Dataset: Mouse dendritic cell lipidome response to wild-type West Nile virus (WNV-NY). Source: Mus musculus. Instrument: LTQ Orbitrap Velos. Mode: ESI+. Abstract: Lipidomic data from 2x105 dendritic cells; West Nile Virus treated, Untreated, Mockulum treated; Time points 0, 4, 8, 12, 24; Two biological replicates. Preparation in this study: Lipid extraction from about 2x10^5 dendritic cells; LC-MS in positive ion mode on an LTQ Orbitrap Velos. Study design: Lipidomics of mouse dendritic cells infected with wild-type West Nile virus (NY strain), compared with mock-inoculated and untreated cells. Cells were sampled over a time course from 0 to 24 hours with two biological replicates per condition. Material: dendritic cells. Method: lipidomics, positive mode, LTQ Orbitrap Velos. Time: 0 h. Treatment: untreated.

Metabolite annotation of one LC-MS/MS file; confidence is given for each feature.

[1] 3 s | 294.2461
top (>50%): m/z 277.219 [C18H29O2+ (NH3 lost)]
high (20-50%): m/z 294.246 [precursor]
mid (5-20%): m/z 151.077 [C9H11O2+],153.129 [C10H17O+],154.124 [C9H16NO+],193.161 [C13H21O+],249.224 [C17H29O+ (CH3NO lost)],259.208 [C18H27O+ (H2O + NH3 lost)]
low (<5%): m/z 137.097 [C9H13O+],141.129 [C9H17O+]
Annotation: Composition C18H32NO2+; not identified further. Estimated probability 1.00.

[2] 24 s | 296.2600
top (>50%): m/z 121.102 [C9H13+],135.118 [C10H15+],233.229 [C17H29+ (CH5NO2 lost)],261.224 [C18H29O+ (H2O + NH3 lost)],279.236 [C18H31O2+ (NH3 lost)]
high (20-50%): m/z 95.087 [C7H11+],107.087 [C8H11+],109.102 [C8H13+],123.118 [C9H15+],141.129 [C9H17O+],149.134 [C11H17+],167.145 [C11H19O+],243.213 [C18H27+ (2 H2O + NH3 lost)],296.261 [precursor]
mid (5-20%): m/z 93.071 [C7H9+],97.102 [C7H13+],113.097 [C7H13O+],119.087 [C9H11+],123.082 [C8H11O+],127.113 [C8H15O+],133.102 [C10H13+],137.134 [C10H17+],139.077 [C8H11O2+],139.113 [C9H15O+],147.118 [C11H15+],149.098 [C10H13O+],151.150 [C11H19+],153.128 [C10H17O+],159.119 [C12H15+],161.134 [C12H17+],163.113,163.150 [C12H19+],177.165 [C13H21+],195.176 [C13H23O+],251.241 [C17H31O+ (CH3NO lost)],278.223
Annotation: Composition C18H34NO2+; not identified further. Estimated probability 1.00.

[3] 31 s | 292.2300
top (>50%): m/z 275.204 [C18H27O2+ (NH3 lost)],292.230 [precursor]
mid (5-20%): m/z 257.193 [C18H25O+ (H2O + NH3 lost)]
low (<5%): m/z 247.208 [C17H27O+ (CH3NO lost)],274.219 [C18H28NO+ (H2O lost)]
Annotation: Composition C18H30NO2+; not identified further. Estimated probability 1.00.

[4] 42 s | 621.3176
top (>50%): m/z 433.158 [C19H31O7P2+],621.316 [precursor]
high (20-50%): m/z 147.118 [C11H15+],215.145 [C15H19O+],223.054 [C11H12O3P+],244.999 [C5H11O7P2+],271.208 [C19H27O+],279.117,453.128 [C21H27O7P2+],509.189 [C25H35O7P2+]
mid (5-20%): m/z 159.081 [C11H11O+],189.166 [C14H21+],213.165 [C16H21+],239.052,243.176 [C17H23O+],321.033,335.180,377.096 [C15H23O7P2+]
low (<5%): m/z 193.044,295.114,397.069
Annotation: Ion C33H51O7P2+, likely [M+H]+ of C33H50O7P2; structure open. Estimated probability 0.93.
Structure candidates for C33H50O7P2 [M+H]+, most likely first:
- 30% CC(C)(C)c1ccc(OP2OCC3(CO2)COP(=O)(Oc2ccc(C(C)(C)C)cc2C(C)(C)C)OC3)c(C(C)(C)C)c1
- 4% CC(C)(C)c1ccc(OP2(=O)OCC3(CO2)COP(=O)(c2ccc(C(C)(C)C)cc2C(C)(C)C)OC3)c(C(C)(C)C)c1 (in silico)
- 66% not listed

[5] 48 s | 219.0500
top (>50%): m/z 219.049 [precursor]
high (20-50%): m/z 141.002 [C6H5O2S+ (C6H6 lost)]
low (<5%): m/z 95.050 [C6H7O+],105.046
Annotation: Ion C12H11O2S+, likely [M+H]+ of C12H10O2S; structure open. Class: Benzene and substituted derivatives. Estimated probability 0.98.
Structure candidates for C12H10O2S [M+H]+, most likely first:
- 44% Diphenylsulfone, O=S(=O)(c1ccccc1)c1ccccc1
- 56% not listed

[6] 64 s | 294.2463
top (>50%): m/z 277.219 [C18H29O2+ (NH3 lost)]
high (20-50%): m/z 294.246 [precursor]
mid (5-20%): m/z 249.224 [C17H29O+ (CH3NO lost)],259.208 [C18H27O+ (H2O + NH3 lost)]
low (<5%): m/z 153.129 [C10H17O+],231.213 [C17H27+ (CH5NO2 lost)]
Annotation: Composition C18H32NO2+; not identified further. Estimated probability 1.00.

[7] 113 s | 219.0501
top (>50%): m/z 141.002 [C6H5O2S+ (C6H6 lost)],219.050 [precursor]
mid (5-20%): m/z 95.050 [C6H7O+],105.046
Annotation: Ion C12H11O2S+, likely [M+H]+ of C12H10O2S; structure open. Estimated probability 0.98.
Structure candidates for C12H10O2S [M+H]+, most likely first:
- 44% Diphenylsulfone, O=S(=O)(c1ccccc1)c1ccccc1
- 56% not listed

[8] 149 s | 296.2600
top (>50%): m/z 279.235 [C18H31O2+ (NH3 lost)]
high (20-50%): m/z 127.113 [C8H15O+],261.224 [C18H29O+ (H2O + NH3 lost)],296.261 [precursor]
mid (5-20%): m/z 95.087 [C7H11+],109.102 [C8H13+],121.102 [C9H13+],123.118 [C9H15+],135.118 [C10H15+],141.129 [C9H17O+],153.129 [C10H17O+],169.124 [C10H17O2+],233.229 [C17H29+ (CH5NO2 lost)],243.213 [C18H27+ (2 H2O + NH3 lost)],251.239 [C17H31O+ (CH3NO lost)]
low (<5%): m/z 119.087 [C9H11+],195.176 [C13H23O+]
Annotation: Composition C18H34NO2+; not identified further. Estimated probability 0.99.
